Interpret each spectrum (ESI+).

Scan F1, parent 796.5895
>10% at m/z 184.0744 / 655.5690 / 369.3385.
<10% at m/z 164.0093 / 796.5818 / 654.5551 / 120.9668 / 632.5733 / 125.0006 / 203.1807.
The ion is C45H83NO8P+. Likely class: Glycerophospholipids. RT = 1363 s.
Fragment ions: 184.0744: C5H15NO4P+; 369.3385: C23H45O3+; 655.5690: C43H75O4+; 796.5818: C45H83NO8P+ (precursor)

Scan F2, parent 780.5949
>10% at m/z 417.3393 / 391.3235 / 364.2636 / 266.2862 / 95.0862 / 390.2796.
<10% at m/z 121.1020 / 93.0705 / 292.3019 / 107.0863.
The ion is C45H83NO7P+. Likely class: Glycerophospholipids. RT = 1363 s.
Fragment ions: 93.0705: C7H9+; 95.0862: C7H11+; 107.0863: C8H11+; 121.1020: C9H13+; 266.2862: C18H36N+; 292.3019: C20H38N+; 364.2636: C18H39NO4P+; 390.2796: C20H41NO4P+; 391.3235: C25H43O3+; 417.3393: C27H45O3+

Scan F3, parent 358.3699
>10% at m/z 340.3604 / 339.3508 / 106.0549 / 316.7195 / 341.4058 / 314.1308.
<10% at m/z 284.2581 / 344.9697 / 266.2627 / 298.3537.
The ion is C22H48NO2+. RT = 1366 s.
Fragment ions: 340.3604: C22H46NO+ loss of H2O

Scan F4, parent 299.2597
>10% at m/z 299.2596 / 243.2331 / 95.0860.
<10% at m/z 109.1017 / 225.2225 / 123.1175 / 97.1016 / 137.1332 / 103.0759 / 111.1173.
The ion is C18H35O3+. Likely class: Glycerolipids. RT = 1373 s.
Fragment ions: 95.0860: C7H11+; 97.1016: C7H13+; 103.0759: C5H11O2+; 109.1017: C8H13+; 111.1173: C8H15+; 123.1175: C9H15+; 137.1332: C10H17+; 225.2225: C15H29O+ loss of C3H6O2; 243.2331: C15H31O2+ loss of C3H4O; 299.2596: C18H35O3+ (precursor)

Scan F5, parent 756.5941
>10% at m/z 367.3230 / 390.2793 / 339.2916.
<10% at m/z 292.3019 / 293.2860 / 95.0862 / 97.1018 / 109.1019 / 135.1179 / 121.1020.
The ion is C43H83NO7P+. Likely class: Glycerophospholipids. RT = 1388 s.
Fragment ions: 292.3019: C20H38N+; 339.2916: C21H39O3+; 367.3230: C23H43O3+; 390.2793: C20H41NO4P+

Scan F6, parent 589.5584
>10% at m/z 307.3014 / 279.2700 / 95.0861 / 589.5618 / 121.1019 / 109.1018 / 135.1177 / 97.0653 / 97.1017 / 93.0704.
The ion is C39H73O3+. RT = 1391 s.
Fragment ions: 93.0704: C7H9+; 95.0861: C7H11+; 97.0653: C6H9O+; 97.1017: C7H13+; 109.1018: C8H13+; 121.1019: C9H13+; 135.1177: C10H15+; 279.2700: C19H35O+; 307.3014: C21H39O+; 589.5618: C39H73O3+ (precursor)

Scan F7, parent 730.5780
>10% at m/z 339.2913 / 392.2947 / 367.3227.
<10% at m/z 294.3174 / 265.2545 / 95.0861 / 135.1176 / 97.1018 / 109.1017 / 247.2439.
The ion is C41H81NO7P+. Likely class: Glycerophospholipids. RT = 1395 s.
Fragment ions: 294.3174: C20H40N+; 339.2913: C21H39O3+; 367.3227: C23H43O3+; 392.2947: C20H43NO4P+

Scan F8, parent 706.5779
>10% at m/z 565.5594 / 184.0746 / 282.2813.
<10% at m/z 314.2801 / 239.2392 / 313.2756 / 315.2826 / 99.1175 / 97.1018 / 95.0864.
The ion is C39H81NO7P+. Likely class: Glycerophospholipids. RT = 1395 s.
Fragment ions: 95.0864: C7H11+; 97.1018: C7H13+; 99.1175: C7H15+; 184.0746: C5H15NO4P+; 239.2392: C16H31O+; 282.2813: C18H36NO+; 313.2756: C19H37O3+; 565.5594: C37H73O3+

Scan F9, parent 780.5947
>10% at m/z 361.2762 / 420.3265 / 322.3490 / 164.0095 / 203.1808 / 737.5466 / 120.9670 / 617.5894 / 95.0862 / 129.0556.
Likely formula C45H82NO7P ([M+H]+, ion C45H83NO7P+). Likely class: Glycerophospholipids. RT = 1397 s.
Fragment ions: 95.0862: C7H11+; 129.0556: C6H9O3+; 203.1808: C15H23+; 322.3490: C22H44N+; 361.2762: C23H37O3+; 420.3265: C22H47NO4P+; 617.5894: C41H77O3+

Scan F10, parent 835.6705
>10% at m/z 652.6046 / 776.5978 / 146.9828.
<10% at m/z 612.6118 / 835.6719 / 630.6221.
Lipid SM 42:2;O2 (C47H93N2O6P, [M+Na]+); chains and positions are not fixed. RT = 1412 s.
Fragment ions: 146.9828: C2H5NaO4P+; 776.5978: C44H84NNaO6P+ loss of C3H9N; 835.6719: C47H93N2NaO6P+ (precursor)

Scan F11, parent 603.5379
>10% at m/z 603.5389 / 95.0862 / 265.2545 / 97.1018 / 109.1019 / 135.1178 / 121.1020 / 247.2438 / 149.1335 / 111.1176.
The ion is C39H71O4+. Likely class: Glycerolipids. RT = 1413 s.
Fragment ions: 95.0862: C7H11+; 97.1018: C7H13+; 109.1019: C8H13+; 111.1176: C8H15+; 121.1020: C9H13+; 135.1178: C10H15+; 149.1335: C11H17+; 247.2438: C18H31+; 265.2545: C18H33O+; 603.5389: C39H71O4+ (precursor)

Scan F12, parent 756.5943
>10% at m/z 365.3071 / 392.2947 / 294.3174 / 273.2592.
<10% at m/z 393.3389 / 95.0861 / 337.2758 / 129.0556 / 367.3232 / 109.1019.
The ion is C43H83NO7P+. Likely class: Glycerophospholipids. RT = 1417 s.
Fragment ions: 95.0861: C7H11+; 109.1019: C8H13+; 129.0556: C6H9O3+; 273.2592: C20H33+; 294.3174: C20H40N+; 337.2758: C21H37O3+; 365.3071: C23H41O3+; 367.3232: C23H43O3+; 392.2947: C20H43NO4P+; 393.3389: C25H45O3+

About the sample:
Organism or sample type: Homo sapiens
Instrument: LTQ Orbitrap Velos
Strain: HEK293T
Treatment: viral protein NSP7 plasmid
Time: 48 h
Material: cells
Project: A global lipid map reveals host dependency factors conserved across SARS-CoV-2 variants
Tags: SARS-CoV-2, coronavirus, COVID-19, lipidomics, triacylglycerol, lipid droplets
